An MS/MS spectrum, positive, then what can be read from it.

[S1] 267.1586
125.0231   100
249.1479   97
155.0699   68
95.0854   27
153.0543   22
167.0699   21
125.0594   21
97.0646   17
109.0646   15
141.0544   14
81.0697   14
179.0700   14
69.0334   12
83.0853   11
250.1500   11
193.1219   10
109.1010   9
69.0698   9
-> Ion formula C15H23O4+; adduct and structure open. Eluted at 265 s.
Fragment ions: 249.1479: C15H21O3+ loss of H2O; 193.1219: C12H17O2+ loss of C3H6O2; 179.0700: C10H11O3+ loss of C5H12O; 167.0699: C9H11O3+ loss of C6H12O; 155.0699: C8H11O3+ loss of C7H12O; 153.0543: C8H9O3+ loss of C7H14O; 141.0544: C7H9O3+ loss of C8H14O; 125.0594: C7H9O2+ loss of C8H14O2; 125.0231: C6H5O3+ loss of C9H18O; 109.1010: C8H13+ loss of C7H10O4; 109.0646: C7H9O+ loss of C8H14O3; 97.0646: C6H9O+ loss of C9H14O3; 95.0854: C7H11+ loss of C8H12O4; 83.0853: C6H11+ loss of C9H12O4; 81.0697: C6H9+ loss of C9H14O4; 69.0698: C5H9+ loss of C10H14O4; 69.0334: C4H5O+ loss of C11H18O3

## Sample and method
Organism or sample type: Alternaria
Acquired on: Q Exactive
Study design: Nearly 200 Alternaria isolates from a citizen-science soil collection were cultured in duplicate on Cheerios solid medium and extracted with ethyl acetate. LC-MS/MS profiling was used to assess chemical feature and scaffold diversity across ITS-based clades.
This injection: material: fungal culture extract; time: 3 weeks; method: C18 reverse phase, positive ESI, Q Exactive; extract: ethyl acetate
Study: Chemical and Genetic Fungal Diversity
Repository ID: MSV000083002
